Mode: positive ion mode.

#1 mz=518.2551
109.105	5
148.004	100
150.005	8	C3H4NO6+
195.124	5	C8H19O5+
218.091	5
227.147	6	C13H23OS+
337.223	10
337.252	6
354.232	6
377.201	6
393.245	24
394.229	7	C18H36NO6S+
394.268	6
484.226	12
484.257	20
500.224	9
501.234	10	C26H38NaO6S+ loss of NH3
518.254	42	C26H41NNaO6S+ (precursor)
Interpretation: Ion formula C26H41NNaO6S+; adduct and structure open. Another ion of the same compound would help confirm this. Estimated probability 0.93. tR 3.2 min.

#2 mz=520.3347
104.110	25
105.108	3
146.979	6
338.253	4
417.245	8
418.241	4
461.262	100	C21H43NaO7P+ loss of C3H9N
462.268	24
463.252	4
520.329	5
Interpretation: Ion C24H52NNaO7P+, likely [M+Na]+ of C24H52NO7P; structure open. Likely class: Glycerophospholipids. Estimated probability 0.90. tR 5.5 min.
Ranked candidates for C24H52NO7P [M+Na]+: 1-O-(1-hydroxyhexadecyl)-glycero-3-phosphocholine, CCCCCCCCCCCCCCCC(O)OCC(O)COP(=O)([O-])OCC[N+](C)(C)C 30%; CCCCCCCCCCCCCCCCOOCC(O)COP(=O)([O-])OCC[N+](C)(C)C 9%; none of these 61%

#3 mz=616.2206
148.005	100	C2H7NNaO3S+
149.011	6
393.193	6
393.243	20
394.205	7
394.241	10
498.238	8
500.239	22
501.211	7
501.251	6
516.226	15
518.250	82
519.169	7
519.254	19
520.260	10
534.232	16
536.223	10
538.228	8	C25H41NNaO6S2+ loss of CH2O4
Interpretation: Ion C26H43NNaO10S2+, likely [M+Na]+ of C26H43NO10S2; structure open. Likely class: Steroids and steroid derivatives. Estimated probability 0.92. tR 3.2 min.

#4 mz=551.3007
377.321	3
453.338	11	C28H46NaO3+ loss of H2O4S
454.337	5
471.344	100	C28H48NaO4+ loss of SO3
472.350	31
473.349	7
489.358	4
Interpretation: Ion C28H48NaO7S+, likely [M+Na]+ of C28H48O7S; structure open. Likely class: Steroids and steroid derivatives. Estimated probability 0.97. tR 5.5 min.

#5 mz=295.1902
105.070	23	C8H9+
107.050	72	C7H7O+
121.066	77	C8H9O+
127.114	23
135.081	20	C9H11O+
137.060	80	C8H9O2+
147.081	45	C10H11O+
149.060	53	C9H9O2+
161.099	20
165.094	22
175.150	34	C13H19+
181.088	20	C10H13O3+
201.129	38	C14H17O+ loss of C3H10O3
217.161	42	C15H21O+ loss of C2H6O3
235.169	33	C15H23O2+ loss of C2H4O2
245.153	100	C16H21O2+ loss of CH6O2
263.164	21	C16H23O3+ loss of CH4O
277.181	37	C17H25O3+ loss of H2O
Interpretation: Ion formula C17H27O4+; adduct and structure open. Estimated probability 0.99. tR 5.2 min.

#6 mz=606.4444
104.106	22	C5H14NO+
124.998	4
184.074	100	C5H15NO4P+
185.073	7
186.079	4
200.959	11
218.926	5
327.228	3
401.282	4	C22H42O4P+
401.300	6
588.435	5	C32H63NO6P+ loss of H2O
606.440	11
Interpretation: [M+H]+ of LPC 24:1, C32H64NO7P (rule-based lipid annotation). tR 7.6 min.

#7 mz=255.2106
117.074	10
128.065	10
130.077	5
131.087	100	C10H11+
132.091	10
141.031	5
141.075	6
143.085	55	C11H11+
144.089	7
145.103	5	C11H13+
157.101	7	C12H13+ loss of C7H14
159.125	6
167.142	5
173.134	96	C13H17+ loss of C6H10
174.138	21
185.133	77	C14H17+ loss of C5H10
186.141	5
213.163	7	C16H21+ loss of C3H6
Interpretation: Ion formula C19H27+; adduct and structure open. Estimated probability 0.99. tR 6.5 min.
Ranked candidates: 18-Norabieta-8,11,13-trien-4-ol, CC(C)c1ccc2c(c1)CCC1C(C)(O)CCCC21C as [M+H-H2O]+ 31%; CC1=CCCC2(C)c3ccc(C(C)C)cc3CCC12 as [M+H]+ (in silico) 6%; CC1=CCC2(C)c3ccc(C(C)C)cc3CCC2C1 as [M+H]+ 4%; none of these 59%

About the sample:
Source given for the study: animalia
Instrument: maXis
Preparation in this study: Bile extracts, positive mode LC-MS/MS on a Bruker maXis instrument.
Material: bile
Method: positive mode LC-MS/MS, maXis
Data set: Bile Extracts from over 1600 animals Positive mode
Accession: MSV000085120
